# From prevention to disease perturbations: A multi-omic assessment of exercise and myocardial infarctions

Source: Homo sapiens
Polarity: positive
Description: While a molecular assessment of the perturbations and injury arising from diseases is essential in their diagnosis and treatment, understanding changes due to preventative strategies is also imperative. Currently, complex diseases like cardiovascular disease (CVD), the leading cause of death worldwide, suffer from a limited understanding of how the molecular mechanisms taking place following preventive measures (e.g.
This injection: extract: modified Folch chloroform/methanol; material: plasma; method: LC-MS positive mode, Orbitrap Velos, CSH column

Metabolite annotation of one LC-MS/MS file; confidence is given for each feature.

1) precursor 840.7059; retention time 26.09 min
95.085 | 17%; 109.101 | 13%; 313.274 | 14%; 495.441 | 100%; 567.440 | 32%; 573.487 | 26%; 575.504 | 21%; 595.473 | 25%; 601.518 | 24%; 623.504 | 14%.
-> triacylglycerol; TG 50:6; C53H90O6; [M+NH4]+.

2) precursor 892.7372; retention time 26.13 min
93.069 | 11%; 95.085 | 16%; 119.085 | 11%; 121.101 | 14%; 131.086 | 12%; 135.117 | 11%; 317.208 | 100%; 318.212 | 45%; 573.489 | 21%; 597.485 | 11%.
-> [M+NH4]+ of TG 54:8, C57H94O6 (rule-based lipid annotation).

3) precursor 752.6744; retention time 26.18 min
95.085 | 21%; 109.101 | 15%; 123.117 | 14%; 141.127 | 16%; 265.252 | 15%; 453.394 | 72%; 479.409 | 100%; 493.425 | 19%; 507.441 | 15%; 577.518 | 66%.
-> triacylglycerol; TG 43:1; C46H86O6; [M+NH4]+.

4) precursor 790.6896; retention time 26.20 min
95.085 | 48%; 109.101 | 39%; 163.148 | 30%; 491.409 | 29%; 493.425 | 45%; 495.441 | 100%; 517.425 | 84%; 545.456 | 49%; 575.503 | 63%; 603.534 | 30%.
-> [M+NH4]+ of TG 46:3, C49H88O6 (rule-based lipid annotation).

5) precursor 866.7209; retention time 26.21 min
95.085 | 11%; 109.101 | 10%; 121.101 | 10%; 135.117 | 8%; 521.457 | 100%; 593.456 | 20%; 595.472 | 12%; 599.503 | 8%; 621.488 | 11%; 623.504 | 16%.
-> [M+NH4]+ of TG 52:7, C55H92O6 (rule-based lipid annotation).

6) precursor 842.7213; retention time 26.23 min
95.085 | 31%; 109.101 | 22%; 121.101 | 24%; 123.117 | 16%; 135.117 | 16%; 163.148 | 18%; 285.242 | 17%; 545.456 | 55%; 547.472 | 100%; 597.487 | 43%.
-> [M+NH4]+ of TG 50:5, C53H92O6 (rule-based lipid annotation).

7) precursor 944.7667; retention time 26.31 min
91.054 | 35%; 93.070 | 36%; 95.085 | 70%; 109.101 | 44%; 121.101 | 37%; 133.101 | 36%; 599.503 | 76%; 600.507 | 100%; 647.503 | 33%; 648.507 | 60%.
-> triacylglycerol; TG 58:10; C61H98O6; [M+NH4]+.

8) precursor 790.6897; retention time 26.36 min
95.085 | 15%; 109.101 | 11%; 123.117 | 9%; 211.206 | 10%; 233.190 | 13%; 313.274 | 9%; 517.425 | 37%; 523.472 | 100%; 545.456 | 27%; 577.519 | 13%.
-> Level 3: TG 46:3 | C49H88O6 | [M+NH4]+. Only the total of carbons and double bonds is known.

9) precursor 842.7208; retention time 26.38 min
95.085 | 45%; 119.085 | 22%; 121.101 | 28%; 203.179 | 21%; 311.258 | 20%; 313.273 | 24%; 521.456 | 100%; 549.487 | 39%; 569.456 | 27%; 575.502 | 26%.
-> Level 3: TG 50:5 | C53H92O6 | [M+NH4]+.

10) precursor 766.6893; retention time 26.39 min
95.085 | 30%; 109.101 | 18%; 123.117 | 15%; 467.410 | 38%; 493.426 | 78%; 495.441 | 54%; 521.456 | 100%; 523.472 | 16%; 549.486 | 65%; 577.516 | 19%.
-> Lipid: TG 44:1 (C47H88O6, [M+NH4]+).

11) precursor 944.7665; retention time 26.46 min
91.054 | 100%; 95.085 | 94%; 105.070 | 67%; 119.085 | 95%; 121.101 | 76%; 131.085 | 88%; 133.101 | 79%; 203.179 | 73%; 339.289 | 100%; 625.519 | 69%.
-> Lipid: TG 58:10 (C61H98O6, [M+NH4]+).

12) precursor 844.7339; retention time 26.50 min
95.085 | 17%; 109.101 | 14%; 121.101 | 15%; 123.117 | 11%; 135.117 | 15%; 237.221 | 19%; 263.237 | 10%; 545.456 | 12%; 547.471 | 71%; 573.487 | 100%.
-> Lipid: TG 50:4 (C53H94O6, [M+NH4]+).

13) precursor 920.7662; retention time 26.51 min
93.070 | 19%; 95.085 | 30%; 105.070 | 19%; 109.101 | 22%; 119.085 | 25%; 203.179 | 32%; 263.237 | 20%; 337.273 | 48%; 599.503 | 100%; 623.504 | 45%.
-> [M+NH4]+ of TG 56:8, C59H98O6 (rule-based lipid annotation). Sum composition; the individual chains are not resolved.

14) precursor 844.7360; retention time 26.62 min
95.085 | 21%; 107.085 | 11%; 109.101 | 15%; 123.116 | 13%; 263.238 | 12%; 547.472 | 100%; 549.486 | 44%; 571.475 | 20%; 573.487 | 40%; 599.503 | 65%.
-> Level 3: TG 50:4 | C53H94O6 | [M+NH4]+. Only the total of carbons and double bonds is known.

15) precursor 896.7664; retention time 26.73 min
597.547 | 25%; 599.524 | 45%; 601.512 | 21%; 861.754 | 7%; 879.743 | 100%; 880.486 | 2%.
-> C57H102NO6+; most likely C57H98O6 as [M+NH4]+. No structure assigned. Likely class: Glycerolipids. (p = 0.95)

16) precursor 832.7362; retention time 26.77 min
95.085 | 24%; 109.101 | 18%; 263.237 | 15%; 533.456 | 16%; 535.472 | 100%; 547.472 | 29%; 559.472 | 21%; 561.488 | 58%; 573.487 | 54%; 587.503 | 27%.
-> Level 3: TG 49:3 | C52H94O6 | [M+NH4]+.

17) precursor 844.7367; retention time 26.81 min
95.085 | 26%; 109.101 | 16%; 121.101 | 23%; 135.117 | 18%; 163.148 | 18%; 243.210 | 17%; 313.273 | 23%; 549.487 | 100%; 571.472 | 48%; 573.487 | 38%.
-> [M+NH4]+ of TG 50:4, C53H94O6 (rule-based lipid annotation).

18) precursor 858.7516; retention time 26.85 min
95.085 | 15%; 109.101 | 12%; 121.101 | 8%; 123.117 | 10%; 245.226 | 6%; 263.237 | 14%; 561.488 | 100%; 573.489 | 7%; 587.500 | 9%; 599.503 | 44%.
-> [M+NH4]+ of TG 51:4, C54H96O6 (rule-based lipid annotation). Only the total of carbons and double bonds is known.

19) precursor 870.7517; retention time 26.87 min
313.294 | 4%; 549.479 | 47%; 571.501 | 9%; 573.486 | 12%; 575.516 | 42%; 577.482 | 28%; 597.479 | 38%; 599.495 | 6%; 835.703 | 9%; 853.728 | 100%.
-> Ion formula probably C55H100NO6+.

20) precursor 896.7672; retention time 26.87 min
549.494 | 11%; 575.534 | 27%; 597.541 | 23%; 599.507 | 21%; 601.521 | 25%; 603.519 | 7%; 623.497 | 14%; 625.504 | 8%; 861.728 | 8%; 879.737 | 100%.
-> [M+NH4]+ of TG 54:6, C57H98O6 (rule-based lipid annotation).

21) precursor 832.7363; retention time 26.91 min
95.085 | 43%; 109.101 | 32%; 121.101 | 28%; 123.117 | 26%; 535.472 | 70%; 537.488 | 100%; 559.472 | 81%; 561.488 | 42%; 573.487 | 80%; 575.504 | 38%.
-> Lipid: TG 49:3 (C52H94O6, [M+NH4]+).

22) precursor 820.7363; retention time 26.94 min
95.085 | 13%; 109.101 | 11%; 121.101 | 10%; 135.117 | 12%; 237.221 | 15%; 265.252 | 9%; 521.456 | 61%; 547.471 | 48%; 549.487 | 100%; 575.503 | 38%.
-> Lipid: TG 48:2 (C51H94O6, [M+NH4]+).

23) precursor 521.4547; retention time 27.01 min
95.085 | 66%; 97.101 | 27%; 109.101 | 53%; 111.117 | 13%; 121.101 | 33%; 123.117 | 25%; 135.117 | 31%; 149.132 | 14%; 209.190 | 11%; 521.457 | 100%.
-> Composition C33H61O4+; not identified further. Likely class: Glycerolipids. (p = 1.00)

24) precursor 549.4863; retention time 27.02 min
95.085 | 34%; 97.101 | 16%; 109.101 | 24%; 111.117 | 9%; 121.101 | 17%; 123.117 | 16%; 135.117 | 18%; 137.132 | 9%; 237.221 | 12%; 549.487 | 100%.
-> Composition C35H65O4+; not identified further. Likely class: Glycerolipids. (p = 0.99)

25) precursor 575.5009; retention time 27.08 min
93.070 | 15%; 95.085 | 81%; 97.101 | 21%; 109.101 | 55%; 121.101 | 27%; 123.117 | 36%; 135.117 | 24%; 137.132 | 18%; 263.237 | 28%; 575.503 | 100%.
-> C37H67O4+; most likely C37H68O5 as [M+H-H2O]+. No structure assigned. Likely class: Glycerolipids. (p = 0.95)

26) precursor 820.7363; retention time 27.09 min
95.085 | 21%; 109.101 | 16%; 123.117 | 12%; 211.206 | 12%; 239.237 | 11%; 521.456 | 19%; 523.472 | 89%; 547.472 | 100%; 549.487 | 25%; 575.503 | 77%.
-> [M+NH4]+ of TG 48:2, C51H94O6 (rule-based lipid annotation). Sum composition; the individual chains are not resolved.

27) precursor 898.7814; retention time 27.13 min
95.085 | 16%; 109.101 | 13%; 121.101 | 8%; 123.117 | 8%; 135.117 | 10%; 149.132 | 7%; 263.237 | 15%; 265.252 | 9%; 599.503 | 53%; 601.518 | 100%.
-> triacylglycerol; TG 54:5; C57H100O6; [M+NH4]+.

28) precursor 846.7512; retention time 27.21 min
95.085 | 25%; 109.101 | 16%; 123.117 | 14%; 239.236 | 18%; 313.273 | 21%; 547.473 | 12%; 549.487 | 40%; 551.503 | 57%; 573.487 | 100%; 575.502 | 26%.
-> [M+NH4]+ of TG 50:3, C53H96O6 (rule-based lipid annotation).

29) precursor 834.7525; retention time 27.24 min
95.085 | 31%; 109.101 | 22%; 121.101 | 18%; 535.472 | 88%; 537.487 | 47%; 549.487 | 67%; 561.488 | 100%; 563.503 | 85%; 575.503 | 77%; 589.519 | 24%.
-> Lipid: TG 49:2 (C52H96O6, [M+NH4]+). Only the total of carbons and double bonds is known.

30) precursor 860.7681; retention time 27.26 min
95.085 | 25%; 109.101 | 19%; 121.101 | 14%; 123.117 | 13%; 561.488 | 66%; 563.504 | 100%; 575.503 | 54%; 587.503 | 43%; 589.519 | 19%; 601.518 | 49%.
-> triacylglycerol; TG 51:3; C54H98O6; [M+NH4]+.

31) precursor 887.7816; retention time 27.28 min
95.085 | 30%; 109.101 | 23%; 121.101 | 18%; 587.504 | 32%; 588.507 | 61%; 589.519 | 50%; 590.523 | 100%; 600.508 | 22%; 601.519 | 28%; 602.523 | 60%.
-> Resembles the [M+NH4]+ spectrum of TG 51:4 (m/z 858.7545); the precursor differs by +CH3N. That gives C55H99NO6 ([M+NH4]+). The formula is firmer than the structure.

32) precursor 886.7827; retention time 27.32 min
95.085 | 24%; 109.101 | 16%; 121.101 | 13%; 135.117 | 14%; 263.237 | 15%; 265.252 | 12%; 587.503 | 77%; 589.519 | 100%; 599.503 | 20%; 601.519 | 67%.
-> Lipid: TG 53:4 (C56H100O6, [M+NH4]+).

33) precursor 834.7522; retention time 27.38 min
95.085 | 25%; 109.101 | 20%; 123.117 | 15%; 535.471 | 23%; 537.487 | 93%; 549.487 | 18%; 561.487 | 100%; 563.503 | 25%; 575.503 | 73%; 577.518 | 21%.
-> Level 3: TG 49:2 | C52H96O6 | [M+NH4]+.

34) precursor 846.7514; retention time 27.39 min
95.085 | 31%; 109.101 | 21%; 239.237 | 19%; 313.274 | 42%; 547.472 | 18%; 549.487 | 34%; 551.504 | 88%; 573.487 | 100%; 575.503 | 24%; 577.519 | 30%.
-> Lipid: TG 50:3 (C53H96O6, [M+NH4]+).

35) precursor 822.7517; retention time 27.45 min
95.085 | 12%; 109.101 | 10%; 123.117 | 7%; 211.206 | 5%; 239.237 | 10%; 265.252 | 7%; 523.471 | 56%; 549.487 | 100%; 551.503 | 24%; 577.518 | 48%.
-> triacylglycerol; TG 48:1; C51H96O6; [M+NH4]+.

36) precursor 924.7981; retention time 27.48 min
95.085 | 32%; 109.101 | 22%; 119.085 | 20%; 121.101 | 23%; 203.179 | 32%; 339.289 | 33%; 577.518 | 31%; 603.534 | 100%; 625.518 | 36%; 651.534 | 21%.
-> Lipid: TG 56:6 (C59H102O6, [M+NH4]+).

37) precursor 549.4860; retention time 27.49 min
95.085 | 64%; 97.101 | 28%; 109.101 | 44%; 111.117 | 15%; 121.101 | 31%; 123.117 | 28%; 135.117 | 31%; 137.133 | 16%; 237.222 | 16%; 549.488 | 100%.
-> Composition C35H65O4+; not identified further. Likely class: Glycerolipids. (p = 0.99)

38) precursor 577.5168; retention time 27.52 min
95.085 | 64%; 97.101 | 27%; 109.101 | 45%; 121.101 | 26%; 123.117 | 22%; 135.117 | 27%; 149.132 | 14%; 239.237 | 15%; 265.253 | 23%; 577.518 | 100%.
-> Composition C37H69O4+; not identified further. Likely class: Glycerolipids. (p = 1.00)
